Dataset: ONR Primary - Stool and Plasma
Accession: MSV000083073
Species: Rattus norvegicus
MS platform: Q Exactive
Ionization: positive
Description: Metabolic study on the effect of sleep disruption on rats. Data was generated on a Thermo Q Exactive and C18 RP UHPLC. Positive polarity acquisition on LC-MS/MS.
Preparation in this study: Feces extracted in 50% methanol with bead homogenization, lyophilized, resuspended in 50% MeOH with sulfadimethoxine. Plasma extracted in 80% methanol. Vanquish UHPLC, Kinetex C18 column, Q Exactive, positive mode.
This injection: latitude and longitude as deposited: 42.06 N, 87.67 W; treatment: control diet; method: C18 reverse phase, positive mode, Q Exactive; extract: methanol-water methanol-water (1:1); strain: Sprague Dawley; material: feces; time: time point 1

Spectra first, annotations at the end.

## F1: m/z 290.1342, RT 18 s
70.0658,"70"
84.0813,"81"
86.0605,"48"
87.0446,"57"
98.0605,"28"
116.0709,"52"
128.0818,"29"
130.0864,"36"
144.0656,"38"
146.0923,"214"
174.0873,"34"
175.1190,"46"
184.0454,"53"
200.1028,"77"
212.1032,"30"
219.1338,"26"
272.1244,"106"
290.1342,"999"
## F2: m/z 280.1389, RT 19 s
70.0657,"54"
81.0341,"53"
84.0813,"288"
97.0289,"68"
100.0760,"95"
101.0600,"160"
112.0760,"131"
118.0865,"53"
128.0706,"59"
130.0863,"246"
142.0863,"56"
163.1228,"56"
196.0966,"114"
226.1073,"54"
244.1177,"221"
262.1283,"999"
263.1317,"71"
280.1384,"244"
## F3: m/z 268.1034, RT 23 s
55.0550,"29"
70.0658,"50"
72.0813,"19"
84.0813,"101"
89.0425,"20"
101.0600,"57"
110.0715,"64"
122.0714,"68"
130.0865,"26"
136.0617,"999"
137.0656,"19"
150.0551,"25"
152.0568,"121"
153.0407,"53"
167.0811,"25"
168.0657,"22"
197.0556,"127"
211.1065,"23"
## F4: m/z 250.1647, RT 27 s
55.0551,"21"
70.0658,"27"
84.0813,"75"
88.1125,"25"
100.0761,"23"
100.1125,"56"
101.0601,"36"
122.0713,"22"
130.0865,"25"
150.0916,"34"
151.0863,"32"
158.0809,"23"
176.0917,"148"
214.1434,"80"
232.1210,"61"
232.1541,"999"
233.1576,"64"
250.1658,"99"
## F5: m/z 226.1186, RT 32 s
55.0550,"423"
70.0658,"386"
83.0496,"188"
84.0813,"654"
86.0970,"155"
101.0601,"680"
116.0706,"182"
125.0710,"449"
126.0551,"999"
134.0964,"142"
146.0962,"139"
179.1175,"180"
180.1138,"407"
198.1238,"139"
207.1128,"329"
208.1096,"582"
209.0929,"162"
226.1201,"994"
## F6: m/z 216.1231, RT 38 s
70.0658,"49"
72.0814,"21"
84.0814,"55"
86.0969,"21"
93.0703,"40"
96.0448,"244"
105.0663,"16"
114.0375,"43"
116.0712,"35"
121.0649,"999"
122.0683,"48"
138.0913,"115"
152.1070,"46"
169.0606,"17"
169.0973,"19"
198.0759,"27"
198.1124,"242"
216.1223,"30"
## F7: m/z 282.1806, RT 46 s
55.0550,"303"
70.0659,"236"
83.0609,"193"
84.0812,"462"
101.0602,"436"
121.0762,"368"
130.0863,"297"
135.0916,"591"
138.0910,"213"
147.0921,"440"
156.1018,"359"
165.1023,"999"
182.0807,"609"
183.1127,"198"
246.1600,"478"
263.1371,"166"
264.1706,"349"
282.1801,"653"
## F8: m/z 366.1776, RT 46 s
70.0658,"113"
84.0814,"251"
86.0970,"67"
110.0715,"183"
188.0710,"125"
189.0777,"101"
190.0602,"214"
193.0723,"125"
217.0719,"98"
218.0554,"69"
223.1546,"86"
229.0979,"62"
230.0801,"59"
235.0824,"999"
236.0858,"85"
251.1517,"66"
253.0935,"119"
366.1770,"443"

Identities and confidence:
F1 (290.1342): Composition C11H20N3O6+; not identified further.
Peak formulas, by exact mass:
  290.1342 = C11H20N3O6+ (precursor)
  272.1244 = C11H18N3O5+ loss of H2O
  219.1338 = C9H19N2O4+ loss of C2HNO2
  212.1032 = C9H14N3O3+ loss of C2H6O3
  200.1028 = C8H14N3O3+ loss of C3H6O3
  174.0873 = C6H12N3O3+ loss of C5H8O3
  146.0923 = C5H12N3O2+ loss of C6H8O4
  144.0656 = C6H10NO3+ loss of C5H10N2O3
  130.0864 = C6H12NO2+ loss of C5H8N2O4
  128.0818 = C5H10N3O+ loss of C6H10O5
  116.0709 = C5H10NO2+ loss of C6H10N2O4
  98.0605 = C5H8NO+ loss of C6H12N2O5
  87.0446 = C4H7O2+
  86.0605 = C4H8NO+
  84.0813 = C5H10N+
  70.0658 = C4H8N+
F2 (280.1389): Likely formula C11H21NO7 ([M+H]+, ion C11H22NO7+). Class: Carboxylic acids and derivatives.
Structure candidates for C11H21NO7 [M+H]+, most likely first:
  CC(C)C(NCC(=O)C(O)C(O)C(O)CO)C(=O)O, p=0.14
  N-(1-Deoxy-1-fructosyl)valine, CC(C)C(NCC1(O)OC(CO)C(O)C1O)C(=O)O, p=0.11
  N-(1-deoxy-fructopyranos-1-yl)-valine betaine, CC(C)C(NCC1(O)OCC(O)C(O)C1O)C(=O)O, p=0.09
  something else, p=0.66
Peak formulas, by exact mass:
  280.1384 = C11H22NO7+ (precursor)
  262.1283 = C11H20NO6+ loss of H2O
  244.1177 = C11H18NO5+ loss of 2 H2O
  226.1073 = C11H16NO4+ loss of 3 H2O
  196.0966 = C10H14NO3+ loss of CH8O4
  142.0863 = C7H12NO2+ loss of C4H10O5
  130.0863 = C6H12NO2+ loss of C5H10O5
  128.0706 = C6H10NO2+ loss of C5H12O5
  118.0865 = C5H12NO2+ loss of C6H10O5
  112.0760 = C6H10NO+ loss of C5H12O6
  101.0600 = C5H9O2+ loss of C6H13NO5
  100.0760 = C5H10NO+ loss of C6H12O6
  97.0289 = C5H5O2+ loss of C6H17NO5
  84.0813 = C5H10N+ loss of C6H12O7
  81.0341 = C5H5O+ loss of C6H17NO6
  70.0657 = C4H8N+
F3 (268.1034): Likely formula C10H13N5O4 ([M+H]+, ion C10H14N5O4+).
Structure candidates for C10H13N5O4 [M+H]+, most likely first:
  Adenosine, Nc1ncnc2c1ncn2C1OC(CO)C(O)C1O, p=0.30
  something else, p=0.70
Peak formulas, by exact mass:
  197.0556 = C8H9N2O4+ loss of C2H5N3
  153.0407 = C5H5N4O2+ loss of C5H9NO2
  152.0568 = C5H6N5O+ loss of C5H8O3
  136.0617 = C5H6N5+ loss of C5H8O4
  122.0714 = C6H8N3+ loss of C4H6N2O4
  110.0715 = C5H8N3+ loss of C5H6N2O4
  101.0600 = C5H9O2+ loss of C5H5N5O2
  84.0813 = C5H10N+ loss of C5H4N4O4
  70.0658 = C4H8N+ loss of C6H6N4O4
F4 (250.1647): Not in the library, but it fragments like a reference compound (CCC=CCCCNC(C=O)C(O)C(O)C(O)CO) offset by -26.0157 = -C2H2. That gives C11H23NO5 ([M+H]+). Treat the relationship as a lead only.
Peak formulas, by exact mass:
  250.1658 = C11H24NO5+ (precursor)
  232.1541 = C11H22NO4+ loss of H2O
  214.1434 = C11H20NO3+ loss of 2 H2O
  176.0917 = C7H14NO4+ loss of C4H10O
  100.1125 = C6H14N+ loss of C5H10O5
  88.1125 = C5H14N+ loss of C6H10O5
  84.0813 = C5H10N+ loss of C6H14O5
  70.0658 = C4H8N+ loss of C7H16O5
  55.0551 = C4H7+ loss of C7H17NO5
F5 (226.1186): Best ion formula, uncertain: C10H16N3O3+.
Structure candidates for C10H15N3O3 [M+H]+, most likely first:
  His-C4:0, CCCC(=O)NC(Cc1ncc[nH]1)C(=O)O, p=0.10
  something else, p=0.90
Peak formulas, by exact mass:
  226.1201 = C10H16N3O3+ (precursor)
  209.0929 = C10H13N2O3+ loss of NH3
  198.1238 = C9H16N3O2+ loss of CO
  180.1138 = C9H14N3O+ loss of CH2O2
  134.0964 = C9H12N+ loss of CH4N2O3
  126.0551 = C6H8NO2+ loss of C4H8N2O
  125.0710 = C6H9N2O+ loss of C4H7NO2
  116.0706 = C5H10NO2+ loss of C5H6N2O
  101.0601 = C5H9O2+ loss of C5H7N3O
  86.0970 = C5H12N+ loss of C5H4N2O3
  84.0813 = C5H10N+ loss of C5H6N2O3
  83.0496 = C5H7O+ loss of C5H9N3O2
  70.0658 = C4H8N+ loss of C6H8N2O3
  55.0550 = C4H7+ loss of C6H9N3O3
F6 (216.1231): Likely formula C10H17NO4 ([M+H]+, ion C10H18NO4+).
Peak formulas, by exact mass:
  216.1223 = C10H18NO4+ (precursor)
  198.1124 = C10H16NO3+ loss of H2O
  152.1070 = C9H14NO+ loss of CH2O2 + H2O
  138.0913 = C8H12NO+ loss of C2H6O3
  121.0649 = C8H9O+ loss of C2H9NO3
  96.0448 = C5H6NO+ loss of C5H12O3
  93.0703 = C7H9+ loss of C3H9NO4
  84.0814 = C5H10N+ loss of C5H8O4
  70.0658 = C4H8N+ loss of C6H10O4
F7 (282.1806): Composition C14H24N3O3+; not identified further.
Peak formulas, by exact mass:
  282.1801 = C14H24N3O3+ (precursor)
  264.1706 = C14H22N3O2+ loss of H2O
  246.1600 = C14H20N3O+ loss of 2 H2O
  183.1127 = C9H15N2O2+ loss of C5H9NO
  182.0807 = C9H12NO3+ loss of C5H12N2
  165.1023 = C9H13N2O+ loss of C5H11NO2
  156.1018 = C8H14NO2+ loss of C6H10N2O
  147.0921 = C9H11N2+ loss of C5H13NO3
  138.0910 = C8H12NO+ loss of C6H12N2O2
  135.0916 = C8H11N2+ loss of C6H13NO3
  130.0863 = C6H12NO2+ loss of C8H12N2O
  121.0762 = C7H9N2+ loss of C7H15NO3
  101.0602 = C5H9O2+ loss of C9H15N3O
  84.0812 = C5H10N+ loss of C9H14N2O3
  83.0609 = C4H7N2+ loss of C10H17NO3
  70.0659 = C4H8N+
  55.0550 = C4H7+
F8 (366.1776): Composition C16H24N5O5+; not identified further.
Structure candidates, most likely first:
  CCC(C)C(NC(=O)C(Cc1cnc[nH]1)NC(=O)C(N)CC(=O)O)C(=O)O as [M+H-H2O]+, p=0.05
  C=C(NC=O)C(=O)NC(Cc1cnc[nH]1)C(=O)NC(CC(C)C)C(=O)O as [M+H]+ (in silico), p=0.05
  something else, p=0.90
Peak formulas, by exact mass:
  366.1770 = C16H24N5O5+ (precursor)
  253.0935 = C10H13N4O4+ loss of C6H11NO
  235.0824 = C10H11N4O3+ loss of C6H13NO2
  229.0979 = C13H13N2O2+ loss of C3H11N3O3
  218.0554 = C10H8N3O3+ loss of C6H16N2O2
  217.0719 = C10H9N4O2+ loss of C6H15NO3
  193.0723 = C8H9N4O2+ loss of C8H15NO3
  189.0777 = C9H9N4O+ loss of C7H15NO4
  188.0710 = C11H10NO2+ loss of C5H14N4O3
  110.0715 = C5H8N3+
  86.0970 = C5H12N+
  84.0814 = C5H10N+
  70.0658 = C4H8N+
